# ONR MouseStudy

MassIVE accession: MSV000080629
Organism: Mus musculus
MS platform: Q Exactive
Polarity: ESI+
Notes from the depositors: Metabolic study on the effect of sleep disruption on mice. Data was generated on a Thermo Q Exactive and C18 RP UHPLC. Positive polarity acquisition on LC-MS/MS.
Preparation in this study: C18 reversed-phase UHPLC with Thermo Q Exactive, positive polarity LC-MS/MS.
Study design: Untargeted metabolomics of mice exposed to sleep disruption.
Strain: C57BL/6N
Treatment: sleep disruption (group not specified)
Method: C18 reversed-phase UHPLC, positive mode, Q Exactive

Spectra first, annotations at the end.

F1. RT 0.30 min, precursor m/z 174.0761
strong (>30%): 128.0704 [C6H10NO2+ (loss of CH2O2)]
medium (5-30%): 60.0560 70.0654 [C4H8N+] 82.0652 [C5H8N+ (loss of C2H4O4)] 112.0756 [C6H10NO+ (loss of CH2O3)] 116.0705 [C5H10NO2+ (loss of C2H2O2)] 129.0739 174.0760 [C7H12NO4+ (precursor)]
weak (<5%): 114.0549 [C5H8NO2+ (loss of C2H4O2)]
F2. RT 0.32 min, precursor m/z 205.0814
strong (>30%): 84.0445 [C4H6NO+] 87.0441 [C4H7O2+] 126.0549 [C6H8NO2+ (loss of CH5NO3)] 138.0549 144.0655 [C6H10NO3+ (loss of CH3NO2)] 145.0607 [C5H9N2O3+ (loss of C2H4O2)] 146.0447 [C5H8NO4+ (loss of C2H5NO)] 159.0761 [C6H11N2O3+ (loss of CH2O2)]
medium (5-30%): 60.0456 70.0662 [C4H8N+] 84.0809 [C5H10N+] 85.0285 [C4H5O2+] 96.0443 [C5H6NO+] 97.0284 [C5H5O2+] 98.0600 [C5H8NO+] 100.0756 [C5H10NO+] 118.0862 [C5H12NO2+ (loss of C2HNO3)] 128.0705 [C6H10NO2+ (loss of CH3NO3)] 130.0861 [C6H12NO2+ (loss of CHNO3)] 142.0499 [C6H8NO3+ (loss of CH5NO2)] 142.0863 146.0810 [C6H12NO3+ (loss of CHNO2)] 158.0813 160.0968 170.0810 186.0758 188.0916 205.0817 [C7H13N2O5+ (precursor)]
F3. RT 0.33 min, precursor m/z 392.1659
strong (>30%): 84.0809 [C5H10N+] 118.0863 [C5H12NO2+] 128.0705 [C6H10NO2+] 130.0863 [C6H12NO2+] 149.0233 [C8H5O3+] 392.1648 [C15H26N3O9+ (precursor)]
medium (5-30%): 70.0654 [C4H8N+] 82.0652 [C5H8N+] 84.0444 [C4H6NO+] 101.0598 [C5H9O2+] 102.0548 [C4H8NO2+] 116.0705 [C5H10NO2+] 130.0498 [C5H8NO3+] 132.1014 [C6H14NO2+] 138.0549 [C7H8NO2+] 147.1127 [C6H15N2O2+] 148.0606 [C5H10NO4+] 150.0267 151.0390 [C8H7O3+] 194.0448 [C9H8NO4+] 198.9851 211.0730 [C12H9N3O+•] 213.1233 [C10H17N2O3+] 240.9973 293.1129 [C14H17N2O5+ (loss of CH9NO4)] 338.1341 [C15H20N3O6+ (loss of 3 H2O)] 356.1454 [C15H22N3O7+ (loss of 2 H2O)] 374.1525
F4. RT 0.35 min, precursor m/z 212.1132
strong (>30%): 70.0654 85.0285 [C4H5O2+] 87.0441 [C4H7O2+] 108.0443 126.0549 194.0801 195.1125
medium (5-30%): 81.0336 [C5H5O+] 84.0809 91.0390 [C3H7O3+] 96.0443 97.0284 [C5H5O2+] 110.0601 110.0714 114.0662 116.0706 122.0595 123.0916 127.0390 [C6H7O3+ (loss of CH11NO3)] 137.0707 145.0496 [C6H9O4+ (loss of CH9NO2)] 165.1136 166.0967 167.1177 168.0655 183.0763 184.0952 195.0753
F5. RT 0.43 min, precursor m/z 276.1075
strong (>30%): 69.0338 [C4H5O+] 70.0654 [C4H8N+] 83.0493 [C5H7O+] 84.0809 [C5H10N+] 111.0441 [C6H7O2+] 112.0757 [C6H10NO+] 138.0549 [C7H8NO2+] 176.0819
medium (5-30%): 72.0811 [C4H10N+] 84.0445 [C4H6NO+] 85.0285 [C4H5O2+] 86.0602 [C4H8NO+] 86.0965 [C5H12N+] 98.0600 [C5H8NO+] 116.0708 [C5H10NO2+] 126.0550 [C6H8NO2+] 129.0546 [C6H9O3+] 130.0861 [C6H12NO2+] 143.1179 147.0650 [C6H11O4+] 171.0652 [C8H11O4+] 189.0760 [C8H13O5+ (loss of C3H5NO2)] 197.0921 230.1385 232.0713 249.0981 [C10H17O7+ (loss of HCN)] 252.0213 270.0318
F6. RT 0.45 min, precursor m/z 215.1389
strong (>30%): 70.0655 [C4H8N+] 72.0811 [C4H10N+] 116.0706 [C5H10NO2+ (loss of C5H9NO)] 215.1392 [C10H19N2O3+ (precursor)]
medium (5-30%): 71.0688 84.0444 [C4H6NO+] 84.0809 [C5H10N+] 86.0965 [C5H12N+] 98.0601 [C5H8NO+] 115.0865 [C5H11N2O+] 126.0552 [C6H8NO2+ (loss of C4H11NO)] 130.0502 [C5H8NO3+ (loss of C5H11N)] 138.0552 [C7H8NO2+ (loss of C3H11NO)] 142.0499 [C6H8NO3+ (loss of C4H11N)] 144.1021 [C7H14NO2+ (loss of C3H5NO)] 152.0706 [C8H10NO2+ (loss of C2H9NO)] 157.0497 168.0652 168.1132 169.0603 170.0810 [C8H12NO3+ (loss of C2H7N)] 173.0922 [C7H13N2O3+ (loss of C3H6)] 180.0653 196.1092 197.0929 197.1413 198.0761 198.1236
F7. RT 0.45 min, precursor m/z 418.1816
strong (>30%): 70.0655 [C4H8N+] 84.0809 [C5H10N+] 116.0707 [C5H10NO2+] 212.0913 [C10H14NO4+] 418.1795 [C17H28N3O9+ (precursor)]
medium (5-30%): 72.0811 [C4H10N+] 84.0446 [C4H6NO+] 86.0965 [C5H12N+] 110.0710 [C5H8N3+] 122.0600 [C7H8NO+] 129.1021 [C6H13N2O+] 130.0861 [C6H12NO2+] 136.0756 [C8H10NO+] 160.0755 [C10H10NO+] 164.0710 [C9H10NO2+] 182.0808 [C9H12NO3+] 198.0756 [C9H12NO4+] 240.0867 [C11H14NO5+] 244.1651 [C11H22N3O3+] 257.1124 [C11H17N2O5+] 258.0965 [C11H16NO6+] 275.1232 [C11H19N2O6+]
weak (<5%): 102.0548 [C4H8NO2+] 111.0442 [C6H7O2+] 114.0660 [C4H8N3O+] 128.0706 [C6H10NO2+] 150.0553 [C8H8NO2+] 222.0760 [C11H12NO4+]
F8. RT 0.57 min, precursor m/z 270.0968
strong (>30%): 70.0655 [C4H8N+] 84.0809 [C5H10N+] 110.0714 122.0236 [C6H4NO2+] 138.0185 [C6H4NO3+] 152.0708 [C8H10NO2+] 156.0770 254.0294
medium (5-30%): 69.0450 72.0811 [C4H10N+] 84.0445 [C4H6NO+] 86.0964 [C5H12N+] 114.0662 116.0707 [C5H10NO2+] 127.0388 [C6H7O3+] 136.0758 [C8H10NO+] 140.0342 [C6H6NO3+] 156.0289 [C6H6NO4+] 163.0865 165.0546 [C9H9O3+] 169.0975 179.1541 194.0804 [C10H12NO3+ (loss of C2H4O3)] 199.1072 224.1762 236.0187 253.1193 254.0652 [C11H12NO6+ (loss of CH4)]
F9. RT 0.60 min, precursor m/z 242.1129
strong (>30%): 70.0654 [C4H8N+] 84.0809 [C5H10N+] 164.0817 [C8H10N3O+ (loss of C2H6O3)] 210.0872 [C9H12N3O3+ (loss of CH4O)] 214.1187 [C9H16N3O3+ (loss of CO)]
medium (5-30%): 72.0811 [C4H10N+] 74.0603 [C3H8NO+] 83.0606 [C4H7N2+] 84.0445 [C4H6NO+] 86.0965 [C5H12N+] 95.0602 [C5H7N2+] 98.0600 [C5H8NO+] 112.0369 114.0663 [C4H8N3O+] 116.0705 [C5H10NO2+] 123.0439 [C7H7O2+] 126.0550 [C6H8NO2+] 128.0704 [C6H10NO2+] 130.0863 [C6H12NO2+] 153.0524 [C6H7N3O2+•] 180.0650 [C9H10NO3+ (loss of CH6N2O)] 197.1283 211.0912 224.0567 224.0901 225.1249 225.1596 226.1070
F10. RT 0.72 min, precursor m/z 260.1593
strong (>30%): 84.0444 [C4H6NO+] 86.0965 [C5H12N+] 101.0710 [C4H9N2O+] 132.1019 [C6H14NO2+] 197.1284 [C10H17N2O2+ (loss of CH5NO2)] 243.1344 [C11H19N2O4+ (loss of NH3)]
medium (5-30%): 57.0703 70.0655 72.0810 84.0809 86.0602 [C4H8NO+] 102.0549 [C4H8NO2+] 116.0704 120.0808 121.0647 129.0656 [C5H9N2O2+] 141.0656 [C6H9N2O2+] 143.1174 160.0868 215.1389 225.1235
F11. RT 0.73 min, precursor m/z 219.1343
strong (>30%): 60.0449 [C2H6NO+] 70.0654 [C4H8N+] 72.0811 [C4H10N+] 84.0809 [C5H10N+] 86.0965 [C5H12N+] 90.0552 [C3H8NO2+] 111.0442 [C6H7O2+] 114.0661 127.0392 [C6H7O3+ (loss of C3H12N2O)] 132.1019 [C6H14NO2+ (loss of C3H5NO2)] 154.0863 [C8H12NO2+ (loss of CH7NO2)] 172.9538 173.1282 [C8H17N2O2+ (loss of CH2O2)] 194.9436
medium (5-30%): 81.0335 [C5H5O+] 83.0492 [C5H7O+] 84.0441 [C4H6NO+] 86.0602 [C4H8NO+] 96.0441 [C5H6NO+] 100.0757 [C5H10NO+] 107.0493 [C7H7O+] 119.0603 [C7H7N2+] 160.1330 [C8H18NO2+ (loss of CHNO2)] 182.0807 185.0806 202.0515 202.1074 [C9H16NO4+ (loss of NH3)] 219.1327 [C9H19N2O4+ (precursor)]
F12. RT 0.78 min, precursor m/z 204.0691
strong (>30%): 82.0653 [C5H8N+] 140.0529 [C7H10NS+ (loss of CH2O2 + H2O)] 186.0584 [C8H12NO2S+ (loss of H2O)] 204.0691 [C8H14NO3S+ (precursor)]
medium (5-30%): 60.0449 [C2H6NO+] 69.0702 [C5H9+] 73.0652 [C4H9O+] 84.0446 [C4H6NO+] 84.0809 [C5H10N+] 86.0059 [C3H4NS+] 86.0965 [C5H12N+] 86.9901 [C3H3OS+] 100.0393 [C4H6NO2+] 105.0005 [C3H5O2S+ (loss of C5H9NO)] 112.1116 [C7H14N+ (loss of CO3S)] 120.0809 [C8H10N+ (loss of H4O3S)] 126.0550 [C6H8NO2+ (loss of C2H6OS)] 129.1382 132.0114 [C4H6NO2S+ (loss of C4H8O)] 168.1021 186.1122 187.0615
weak (<5%): 55.0548 [C4H7+] 58.9955 [C2H3S+]
F13. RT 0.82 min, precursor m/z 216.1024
strong (>30%): 121.0648 [C8H9O+ (loss of C5H5NO)]
medium (5-30%): 70.0655 [C4H8N+] 72.0810 74.0240 [C2H4NO2+] 84.0809 [C5H10N+] 84.9598 86.0964 93.0698 [C7H9+] 96.0444 [C5H6NO+] 104.0340 113.0598 [C6H9O2+] 114.0662 122.0678 124.0755 [C7H10NO+ (loss of C6H4O)] 130.0863 135.0803 [C9H11O+ (loss of C4H3NO)] 145.1337 151.0751 [C9H11O2+ (loss of C4H3N)] 153.0907 155.0705 157.0261 158.1172 170.0809 189.0436 198.0762 216.1023 [C13H14NO2+ (precursor)]
F14. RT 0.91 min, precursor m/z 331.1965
strong (>30%): 86.0966 [C5H12N+]
medium (5-30%): 70.0656 [C4H8N+] 72.0811 [C4H10N+] 84.0445 [C4H6NO+] 84.0807 [C5H10N+] 116.0705 [C5H10NO2+] 123.0441 [C7H7O2+] 132.1017 [C6H14NO2+] 185.1655 [C10H21N2O+] 186.1238 [C8H16N3O2+] 203.1389 [C9H19N2O3+]
weak (<5%): 313.1084
F15. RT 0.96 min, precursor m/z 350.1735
strong (>30%): 84.0809 [C5H10N+] 86.0965 [C5H12N+] 104.0529 [C4H10NS+] 172.1149 [C9H18NS+] 175.0865 [C10H11N2O+] 203.0813 [C11H11N2O2+] 217.1369 [C10H21N2OS+] 222.1020
medium (5-30%): 56.0501 [C3H6N+] 70.0655 [C4H8N+] 72.0811 [C4H10N+] 84.0445 [C4H6NO+] 90.9767 116.0705 [C5H10NO2+] 120.0805 [C8H10N+] 123.0440 [C7H7O2+] 130.0653 [C9H8N+] 130.0863 [C6H12NO2+] 136.0757 [C8H10NO+] 157.0758 [C10H9N2+] 158.0602 [C10H8NO+] 201.1225 [C9H17N2O3+] 218.1402 219.1346 [C9H19N2O4+] 221.0923 [C11H13N2O3+] 245.1317 [C11H21N2O2S+] 282.9050 333.1466 [C14H25N2O5S+ (loss of NH3)]
F16. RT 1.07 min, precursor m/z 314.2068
strong (>30%): 110.0713 [C5H8N3+] 314.2065 [C15H28N3O4+ (precursor)]
medium (5-30%): 70.0654 [C4H8N+] 72.0811 [C4H10N+] 84.0809 [C5H10N+] 86.0963 [C5H12N+] 116.0708 [C5H10NO2+] 156.0771 [C6H10N3O2+] 159.1128 [C7H15N2O2+] 236.0917 268.0964 268.1665 [C13H22N3O3+ (loss of C2H6O)] 268.2014 [C14H26N3O2+ (loss of CH2O2)] 269.1842 [C14H25N2O3+ (loss of CH3NO)] 278.1013
weak (<5%): 95.0605 [C5H7N2+] 112.0869 [C5H10N3+] 114.0667 [C4H8N3O+] 123.0438 [C7H7O2+] 130.0862 [C6H12NO2+] 187.1107 [C13H15O+] 208.0968 209.0268 209.1277 [C11H17N2O2+] 253.1180 260.0902 286.1064 295.0947
F17. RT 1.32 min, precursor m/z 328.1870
strong (>30%): 110.0714 [C5H8N3+] 282.1805 [C14H24N3O3+ (loss of CH2O2)] 328.1862 [C15H26N3O5+ (precursor)]
medium (5-30%): 70.0654 [C4H8N+] 72.0809 [C4H10N+] 84.0809 [C5H10N+] 86.0964 [C5H12N+] 95.0602 [C5H7N2+] 116.0707 [C5H10NO2+] 156.0773 [C6H10N3O2+] 283.1850
weak (<5%): 59.0081 74.0970 [C4H12N+] 89.0597 [C4H9O2+] 98.0961 [C6H12N+] 123.0435 [C7H7O2+] 130.0865 [C6H12NO2+] 137.0612 162.0542 [C9H8NO2+] 175.1224 [C11H15N2+] 240.7289 267.1701 [C14H23N2O3+ (loss of CH3NO2)] 284.1576
F18. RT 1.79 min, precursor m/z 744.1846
strong (>30%): 136.0618 [C5H6N5+] 317.1525
medium (5-30%): 70.0655 [C4H8N+] 86.0965 [C5H12N+] 99.0553 [C4H7N2O+] 142.0863 159.0588 [C6H11N2OS+] 215.0849 261.1256 318.1560 348.0695
F19. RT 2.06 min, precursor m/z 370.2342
strong (>30%): 110.0712 [C5H8N3+] 370.2336 [C18H32N3O5+ (precursor)]
medium (5-30%): 84.0808 [C5H10N+] 95.0603 [C5H7N2+] 112.0869 [C5H10N3+] 156.0768 [C6H10N3O2+] 324.2276 [C17H30N3O3+ (loss of CH2O2)]
weak (<5%): 70.0654 [C4H8N+] 86.0965 [C5H12N+] 111.0744 116.0704 [C5H10NO2+] 325.2331 326.2447 [C17H32N3O3+ (loss of CO2)]
F20. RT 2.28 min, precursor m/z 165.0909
strong (>30%): 119.0855 [C9H11+ (loss of CH2O2)]
medium (5-30%): 91.0542 [C7H7+ (loss of C3H6O2)] 120.0807 120.0890 124.0869 137.0961 [C9H13O+ (loss of CO)] 165.0908 [C10H13O2+ (precursor)]
weak (<5%): 147.0803 [C10H11O+ (loss of H2O)]
F21. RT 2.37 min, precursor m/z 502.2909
strong (>30%): 70.0654 [C4H8N+] 72.0810 [C4H10N+] 84.0809 [C5H10N+] 86.0965 [C5H12N+] 236.1281 [C13H18NO3+] 257.0887 [C11H15NO6+•] 502.2924 [C27H40N3O6+ (precursor)]
medium (5-30%): 84.0445 [C4H6NO+] 102.0548 [C4H8NO2+] 110.0715 [C5H8N3+] 116.0709 [C5H10NO2+] 120.0809 [C8H10N+] 128.0710 [C6H10NO2+] 130.0860 [C6H12NO2+] 136.0757 [C8H10NO+] 137.0594 [C8H9O2+] 140.0687 179.0706 [C10H11O3+] 235.1443 [C13H19N2O2+] 236.1493 237.1311 258.0935 307.1992
weak (<5%): 74.0604 [C3H8NO+] 324.2298 436.1346
F22. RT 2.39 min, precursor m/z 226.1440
strong (>30%): 76.0395 [C2H6NO2+] 109.1012 [C8H13+]
medium (5-30%): 67.0546 [C5H7+] 69.0702 [C5H9+] 79.0543 [C6H7+] 81.0700 [C6H9+] 83.0493 [C5H7O+] 93.0700 [C7H9+] 95.0856 [C7H11+] 107.0855 [C8H11+] 110.1044 121.1011 123.1167 [C9H15+] 133.1011 135.1168 [C10H15+ (loss of C2H5NO3)] 151.1117 [C10H15O+ (loss of C2H5NO2)] 158.0812 [C7H12NO3+ (loss of C5H8)] 163.1120 [C11H15O+ (loss of CH5NO2)] 163.1480 170.0808 [C8H12NO3+ (loss of C4H8)] 180.1382 [C11H18NO+ (loss of CH2O2)] 209.1535 226.1435 [C12H20NO3+ (precursor)]
weak (<5%): 109.0650 [C7H9O+] 119.0851 [C9H11+] 124.0758 [C7H10NO+] 139.1115 [C9H15O+ (loss of C3H5NO2)] 145.1012 [C11H13+ (loss of CH7NO3)]

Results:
F1 (174.0761): Composition C7H12NO4+; not identified further. Likely class: Carboxylic acids and derivatives.
F2 (205.0814): Ion C7H13N2O5+, likely [M+H]+ of C7H12N2O5; structure open.
Candidates for C7H12N2O5 [M+H]+, with the chance of each: CC(NC(CC(N)=O)C(=O)O)C(=O)O (0.23) | 5-amino-2-(carboxymethylamino)-5-oxopentanoic acid, NC(=O)CCC(NCC(=O)O)C(=O)O (0.12) | 4-amino-2-(2-carboxyethylamino)-4-oxobutanoic acid, NC(=O)CC(NCCC(=O)O)C(=O)O (0.03) | something else (0.62)
F3 (392.1659): Ion C15H26N3O9+, likely [M+H]+ of C15H25N3O9; structure open. Likely class: Carboxylic acids and derivatives.
F4 (212.1132): Composition C7H18NO6+; not identified further.
F5 (276.1075): Composition C11H18NO7+; not identified further.
Candidates, with the chance of each: N-Acetylmuramic Acid, CC(=O)NC1C(O)OC(CO)C(O)C1OC(C)C(=O)O as [M+H-H2O]+ (0.33) | CC(O)=NC1C2OCC(O2)C(O)C1OC(C)C(=O)O as [M+H]+ (0.26) | C=CC(=O)N(C(C)=O)C1C(O)OC(CO)C(O)C1O as [M+H]+ (0.21) | something else (0.20)
F6 (215.1389): Ion C10H19N2O3+, likely [M+H]+ of C10H18N2O3; structure open. Likely class: Carboxylic acids and derivatives.
F7 (418.1816): Ion C17H28N3O9+, likely [M+H]+ of C17H27N3O9; structure open. Likely class: Carboxylic acids and derivatives.
F8 (270.0968): Ion C12H16NO6+, likely [M+H]+ of C12H15NO6; structure open.
F9 (242.1129): Ion C10H16N3O4+, likely [M+H]+ of C10H15N3O4; structure open.
Candidates for C10H15N3O4 [M+H]+, with the chance of each: COCCC(=O)NC(Cc1cnc[nH]1)C(=O)O (0.34) | 2-imino-3-methylene-5-(carboxy-threoninyl)pyrrolidine, C=C1CC(C(=O)NC(C(=O)O)C(C)O)NC1=N (0.04) | something else (0.62)
F10 (260.1593): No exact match. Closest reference: gamma-Glutamylleucine, CC(C)CC(NC(=O)CCC(N)C(=O)O)C(=O)O ([M+H]+ 261.1445), shifted by -0.9840 (+HN -O). Formula C11H21N3O4, [M+H]+. The link is tentative.
F11 (219.1343): Ion C9H19N2O4+, likely [M+H]+ of C9H18N2O4; structure open. Likely class: Carboxylic acids and derivatives.
Candidates for C9H18N2O4 [M+H]+, with the chance of each: Serylleucine, CC(C)CC(NC(=O)C(N)CO)C(=O)O (0.39) | Ser-Ile, CCC(C)C(NC(=O)C(N)CO)C(=O)O (0.08) | something else (0.53)
F12 (204.0691): Composition C8H14NO3S+; not identified further. Likely class: Carboxylic acids and derivatives.
F13 (216.1024): Composition C13H14NO2+; not identified further.
F14 (331.1965): Ion C14H27N4O5+, likely [M+H]+ of C14H26N4O5; structure open.
F15 (350.1735): Ion C14H28N3O5S+, likely [M+H]+ of C14H27N3O5S; structure open. Likely class: Polypeptides.
F16 (314.2068): Composition C15H28N3O4+; not identified further.
F17 (328.1870): Ion C15H26N3O5+, likely [M+H]+ of C15H25N3O5; structure open. Likely class: Carboxylic acids and derivatives.
Candidates for C15H25N3O5 [M+H]+, with the chance of each: O=C(CCCCCCC(O)CO)NC(Cc1cnc[nH]1)C(=O)O (in silico) (0.11) | something else (0.89)
F18 (744.1846): Composition C24H40N7O14P2S+; not identified further. Likely class: Fatty Acyls.
F19 (370.2342): Tentative composition C18H32N3O5+. Likely class: Carboxylic acids and derivatives.
F20 (165.0909): Composition C10H13O2+; not identified further.
F21 (502.2909): Ion C27H40N3O6+, likely [M+H]+ of C27H39N3O6; structure open. Likely class: Phenols.
Candidates for C27H39N3O6 [M+H]+, with the chance of each: COc1cc(CCC(=O)NCCCCNCCCNC(=O)CCc2ccc(O)c(OC)c2)ccc1O (in silico) (0.07) | COc1cc(CCC(=O)NCCCN(CCCCN)C(=O)CCc2ccc(O)c(OC)c2)ccc1O (in silico) (0.03) | something else (0.90)
F22 (226.1440): Composition C12H20NO3+; not identified further. Likely class: Carboxylic acids and derivatives.
